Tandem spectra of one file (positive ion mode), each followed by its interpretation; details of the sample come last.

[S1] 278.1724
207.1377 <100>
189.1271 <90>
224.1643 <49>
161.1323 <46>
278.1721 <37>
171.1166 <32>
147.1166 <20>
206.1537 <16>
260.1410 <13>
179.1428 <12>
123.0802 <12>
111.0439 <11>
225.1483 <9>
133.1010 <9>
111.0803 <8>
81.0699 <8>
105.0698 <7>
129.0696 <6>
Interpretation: Composition C14H25NNaO3+; not identified further. This ion alone may not settle the call. Retention time: 437 s.
Annotated peaks: 81.0699 C6H9+; 105.0698 C8H9+; 111.0439 C6H7O2+; 111.0803 C7H11O+; 123.0802 C8H11O+; 129.0696 C10H9+; 133.1010 C10H13+; 147.1166 C11H15+; 161.1323 C12H17+; 171.1166 C13H15+; 179.1428 C12H19O+ loss of C2H6NNaO2; 189.1271 C13H17O+ loss of CH8NNaO2; 206.1537 C13H20NO+ loss of CH5NaO2; 207.1377 C13H19O2+ loss of CH6NNaO; 224.1643 C13H22NO2+ loss of CH3NaO; 225.1483 C13H21O3+ loss of CH4NNa; 278.1721 C14H25NNaO3+ precursor

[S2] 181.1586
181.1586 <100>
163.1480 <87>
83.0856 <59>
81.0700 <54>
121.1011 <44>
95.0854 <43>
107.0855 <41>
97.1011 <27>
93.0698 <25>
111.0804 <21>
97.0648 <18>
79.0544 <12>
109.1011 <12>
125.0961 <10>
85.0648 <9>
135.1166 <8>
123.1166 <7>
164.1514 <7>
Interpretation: Composition C12H21O+; not identified further. Retention time: 443 s.
Annotated peaks: 79.0544 C6H7+; 81.0700 C6H9+; 83.0856 C6H11+ loss of C6H10O; 85.0648 C5H9O+ loss of C7H12; 93.0698 C7H9+ loss of C5H12O; 95.0854 C7H11+ loss of C5H10O; 97.0648 C6H9O+ loss of C6H12; 97.1011 C7H13+ loss of C5H8O; 107.0855 C8H11+ loss of C4H10O; 109.1011 C8H13+ loss of C4H8O; 111.0804 C7H11O+ loss of C5H10; 123.1166 C9H15+ loss of C3H6O; 125.0961 C8H13O+ loss of C4H8; 135.1166 C10H15+ loss of C2H6O; 163.1480 C12H19+ loss of H2O; 181.1586 C12H21O+ precursor

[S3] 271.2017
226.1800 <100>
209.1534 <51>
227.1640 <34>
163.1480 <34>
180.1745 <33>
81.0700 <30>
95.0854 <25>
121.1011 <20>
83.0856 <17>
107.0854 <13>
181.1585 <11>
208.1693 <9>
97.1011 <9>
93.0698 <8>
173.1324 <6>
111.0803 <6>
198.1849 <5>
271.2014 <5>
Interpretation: Likely formula C14H26N2O3 ([M+H]+, ion C14H27N2O3+). Retention time: 440 s.
Annotated peaks: 81.0700 C6H9+; 83.0856 C6H11+; 93.0698 C7H9+; 95.0854 C7H11+; 97.1011 C7H13+; 107.0854 C8H11+; 111.0803 C7H11O+; 163.1480 C12H19+; 173.1324 C13H17+ loss of CH10N2O3; 180.1745 C12H22N+ loss of C2H5NO3; 181.1585 C12H21O+ loss of C2H6N2O2; 198.1849 C12H24NO+ loss of C2H3NO2; 208.1693 C13H22NO+ loss of CH5NO2; 209.1534 C13H21O2+ loss of CH6N2O; 226.1800 C13H24NO2+ loss of CH3NO; 227.1640 C13H23O3+ loss of CH4N2; 271.2014 C14H27N2O3+ precursor

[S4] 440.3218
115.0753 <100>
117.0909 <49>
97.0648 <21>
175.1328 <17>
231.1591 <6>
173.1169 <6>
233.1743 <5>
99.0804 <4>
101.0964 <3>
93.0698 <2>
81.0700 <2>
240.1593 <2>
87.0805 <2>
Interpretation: Likely formula C21H42O8 ([M+NH4]+, ion C21H46NO8+). Likely class: Organooxygen compounds. Retention time: 438 s.
Chance of each structure for C21H42O8 [M+NH4]+: CC(O)COC(C)COC(C)COC(C)COC(C)COC(C)COCC1CO1 (in silico) 0.13; not listed 0.87
Annotated peaks: 97.0648 C6H9O+; 115.0753 C6H11O2+; 117.0909 C6H13O2+; 173.1169 C9H17O3+; 175.1328 C9H19O3+; 231.1591 C12H23O4+; 233.1743 C12H25O4+

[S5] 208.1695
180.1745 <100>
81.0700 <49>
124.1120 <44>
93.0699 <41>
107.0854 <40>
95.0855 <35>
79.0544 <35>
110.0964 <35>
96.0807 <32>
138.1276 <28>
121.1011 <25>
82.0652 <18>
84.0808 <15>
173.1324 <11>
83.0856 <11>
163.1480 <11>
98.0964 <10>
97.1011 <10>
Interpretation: Composition C13H22NO+; not identified further. Retention time: 442 s.
Annotated peaks: 79.0544 C6H7+; 81.0700 C6H9+; 82.0652 C5H8N+; 83.0856 C6H11+; 84.0808 C5H10N+; 93.0699 C7H9+; 95.0855 C7H11+; 96.0807 C6H10N+; 97.1011 C7H13+; 98.0964 C6H12N+; 107.0854 C8H11+; 110.0964 C7H12N+ loss of C6H10O; 124.1120 C8H14N+ loss of C5H8O; 138.1276 C9H16N+ loss of C4H6O; 163.1480 C12H19+ loss of CH3NO; 173.1324 C13H17+ loss of H2O + NH3; 180.1745 C12H22N+ loss of CO

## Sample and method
Source given for the study: environmental samples
MS platform: Q Exactive
Preparation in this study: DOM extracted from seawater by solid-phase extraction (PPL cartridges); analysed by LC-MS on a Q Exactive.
Run details: setting: coral reef; material: coral reef seawater dissolved organic matter; extract: solid-phase extraction (PPL); method: Q Exactive LC-MS
Data set: DOM - Curacao Coral Reef
